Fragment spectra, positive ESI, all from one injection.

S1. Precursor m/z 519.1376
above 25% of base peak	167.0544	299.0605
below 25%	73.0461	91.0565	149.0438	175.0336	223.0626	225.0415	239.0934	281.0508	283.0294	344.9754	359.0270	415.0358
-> No confident match or formula. Observed at 7.9 min.

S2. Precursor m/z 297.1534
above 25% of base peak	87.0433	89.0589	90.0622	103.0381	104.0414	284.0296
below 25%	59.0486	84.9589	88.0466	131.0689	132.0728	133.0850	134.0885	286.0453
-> C12H25O8+; most likely C12H24O8 as [M+H]+. No structure assigned. Observed at 7.8 min.
Annotated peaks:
- m/z 133.0850 C6H13O3+
- m/z 131.0689 C6H11O3+
- m/z 103.0381 C4H7O3+
- m/z 89.0589 C4H9O2+
- m/z 87.0433 C4H7O2+
- m/z 59.0486 C3H7O+

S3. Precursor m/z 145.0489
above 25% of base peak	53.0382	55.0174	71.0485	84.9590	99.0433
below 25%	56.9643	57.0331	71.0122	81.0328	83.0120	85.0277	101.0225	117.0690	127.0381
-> Composition C6H9O4+; not identified further. Observed at 7.9 min.
Annotated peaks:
- m/z 127.0381 C6H7O3+
- m/z 101.0225 C4H5O3+
- m/z 99.0433 C5H7O2+
- m/z 85.0277 C4H5O2+
- m/z 83.0120 C4H3O2+
- m/z 81.0328 C5H5O+
- m/z 71.0485 C4H7O+
- m/z 71.0122 C3H3O2+
- m/z 57.0331 C3H5O+
- m/z 55.0174 C3H3O+
- m/z 53.0382 C4H5+

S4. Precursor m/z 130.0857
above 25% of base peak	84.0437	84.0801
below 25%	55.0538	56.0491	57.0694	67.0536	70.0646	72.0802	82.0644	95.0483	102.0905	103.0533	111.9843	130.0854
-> Composition C6H12NO2+; not identified further. Observed at 7.8 min.
Annotated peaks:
- m/z 130.0854 C6H12NO2+ (precursor)
- m/z 102.0905 C5H12NO+
- m/z 84.0801 C5H10N+
- m/z 84.0437 C4H6NO+
- m/z 72.0802 C4H10N+
- m/z 70.0646 C4H8N+
- m/z 56.0491 C3H6N+
- m/z 55.0538 C4H7+

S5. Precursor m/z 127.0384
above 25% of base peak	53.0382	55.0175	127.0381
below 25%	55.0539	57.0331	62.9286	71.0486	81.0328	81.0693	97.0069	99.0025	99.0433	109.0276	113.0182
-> Composition C6H7O3+; not identified further. Observed at 7.8 min.
Annotated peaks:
- m/z 127.0381 C6H7O3+ (precursor)
- m/z 109.0276 C6H5O2+
- m/z 99.0433 C5H7O2+
- m/z 81.0328 C5H5O+
- m/z 71.0486 C4H7O+
- m/z 57.0331 C3H5O+
- m/z 55.0539 C4H7+
- m/z 55.0175 C3H3O+
- m/z 53.0382 C4H5+

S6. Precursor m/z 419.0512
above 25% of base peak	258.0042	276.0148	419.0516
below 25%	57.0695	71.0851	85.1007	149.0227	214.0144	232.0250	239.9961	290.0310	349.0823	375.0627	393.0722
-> Unknown. Observed at 7.8 min.

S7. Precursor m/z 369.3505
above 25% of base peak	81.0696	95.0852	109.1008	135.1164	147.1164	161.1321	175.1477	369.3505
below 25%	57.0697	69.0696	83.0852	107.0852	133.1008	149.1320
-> Composition C27H45+; not identified further. Class: Steroids and steroid derivatives. Observed at 7.9 min.
Annotated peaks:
- m/z 369.3505 C27H45+ (precursor)
- m/z 175.1477 C13H19+
- m/z 161.1321 C12H17+
- m/z 149.1320 C11H17+
- m/z 147.1164 C11H15+
- m/z 135.1164 C10H15+
- m/z 133.1008 C10H13+
- m/z 109.1008 C8H13+
- m/z 107.0852 C8H11+
- m/z 95.0852 C7H11+
- m/z 83.0852 C6H11+
- m/z 81.0696 C6H9+
- m/z 69.0696 C5H9+
- m/z 57.0697 C4H9+
Ranked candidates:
- 18% Cholestan-3-One, CC(C)CCCC(C)C1CCC2C3CCC4CC(=O)CCC4(C)C3CCC12C as [M+H-H2O]+
- 7% 5-beta-cholestan-3-beta,6-beta-diol, CC(C)CCCC(C)C1CCC2C3CC(O)C4CC(O)CCC4(C)C3CCC12C as [M+H-2H2O]+
- 6% 5beta-cholestane-3alpha,7alpha-diol, CC(C)CCCC(C)C1CCC2C3C(O)CC4CC(O)CCC4(C)C3CCC12C as [M+H-2H2O]+
- 6% 5alpha-Hydroxycholesterol, CC(C)CCCC(C)C1CCC2C3CCC4(O)CC(O)CCC4(C)C3CCC12C as [M+H-2H2O]+
- 5% CC(C)CCCC(C)C1CCC2C3CCC4CC(O)CC(O)C4(C)C3CCC12C as [M+H-2H2O]+
- 58% not listed

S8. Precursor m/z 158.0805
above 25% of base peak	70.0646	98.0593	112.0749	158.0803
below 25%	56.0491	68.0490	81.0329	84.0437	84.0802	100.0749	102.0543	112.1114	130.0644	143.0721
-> Composition C7H12NO3+; not identified further. Observed at 7.9 min.
Annotated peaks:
- m/z 158.0803 C7H12NO3+ (precursor)
- m/z 112.0749 C6H10NO+
- m/z 102.0543 C4H8NO2+
- m/z 100.0749 C5H10NO+
- m/z 98.0593 C5H8NO+
- m/z 84.0802 C5H10N+
- m/z 84.0437 C4H6NO+
- m/z 81.0329 C5H5O+
- m/z 70.0646 C4H8N+
- m/z 68.0490 C4H6N+
- m/z 56.0491 C3H6N+

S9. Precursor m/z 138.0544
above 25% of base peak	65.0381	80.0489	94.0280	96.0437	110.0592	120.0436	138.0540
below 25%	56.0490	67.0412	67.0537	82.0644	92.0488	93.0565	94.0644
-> Composition C7H8NO2+; not identified further. Observed at 7.9 min.
Annotated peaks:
- m/z 138.0540 C7H8NO2+ (precursor)
- m/z 120.0436 C7H6NO+
- m/z 110.0592 C6H8NO+
- m/z 96.0437 C5H6NO+
- m/z 94.0644 C6H8N+
- m/z 94.0280 C5H4NO+
- m/z 93.0565 C6H7N+•
- m/z 92.0488 C6H6N+
- m/z 82.0644 C5H8N+
- m/z 80.0489 C5H6N+
- m/z 67.0537 C5H7+
- m/z 65.0381 C5H5+
- m/z 56.0490 C3H6N+

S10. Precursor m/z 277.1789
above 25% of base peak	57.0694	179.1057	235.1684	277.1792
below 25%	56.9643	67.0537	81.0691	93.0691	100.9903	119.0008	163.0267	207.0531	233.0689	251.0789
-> Composition C17H25O3+; not identified further. Observed at 7.9 min.
Annotated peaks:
- m/z 277.1792 C17H25O3+ (precursor)
- m/z 235.1684 C15H23O2+
- m/z 179.1057 C11H15O2+
- m/z 93.0691 C7H9+
- m/z 81.0691 C6H9+
- m/z 67.0537 C5H7+
- m/z 57.0694 C4H9+
Ranked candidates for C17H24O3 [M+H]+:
- 14% (2,6-ditert-butyl-4-formylphenyl) acetate, CC(=O)Oc1c(C(C)(C)C)cc(C=O)cc1C(C)(C)C
- 4% (2,4-ditert-butyl-6-formylphenyl) acetate, CC(=O)Oc1c(C=O)cc(C(C)(C)C)cc1C(C)(C)C
- 82% not listed

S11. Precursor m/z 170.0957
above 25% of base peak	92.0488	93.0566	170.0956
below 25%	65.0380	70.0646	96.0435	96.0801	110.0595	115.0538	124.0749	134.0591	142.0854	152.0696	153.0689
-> Composition C12H12N+; not identified further. Observed at 7.9 min.
Annotated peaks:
- m/z 170.0956 C12H12N+ (precursor)
- m/z 153.0689 C12H9+
- m/z 115.0538 C9H7+
- m/z 93.0566 C6H7N+•
- m/z 92.0488 C6H6N+
- m/z 70.0646 C4H8N+
- m/z 65.0380 C5H5+

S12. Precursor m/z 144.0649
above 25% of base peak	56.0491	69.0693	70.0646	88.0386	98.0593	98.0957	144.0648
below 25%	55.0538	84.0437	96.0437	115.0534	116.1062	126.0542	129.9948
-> Composition C6H10NO3+; not identified further. Observed at 7.9 min.
Annotated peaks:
- m/z 144.0648 C6H10NO3+ (precursor)
- m/z 126.0542 C6H8NO2+
- m/z 98.0593 C5H8NO+
- m/z 96.0437 C5H6NO+
- m/z 88.0386 C3H6NO2+
- m/z 84.0437 C4H6NO+
- m/z 70.0646 C4H8N+
- m/z 69.0693 C5H9+
- m/z 56.0491 C3H6N+
- m/z 55.0538 C4H7+

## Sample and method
Species: Homo sapiens
Acquired on: Orbitrap Fusion Lumos
Method: C18 HSS T3, positive mode
Extract: cold ethanol protein precipitation
Group: suite 2 material C
Material: plasma (NIST RM 8231 suite)
Project: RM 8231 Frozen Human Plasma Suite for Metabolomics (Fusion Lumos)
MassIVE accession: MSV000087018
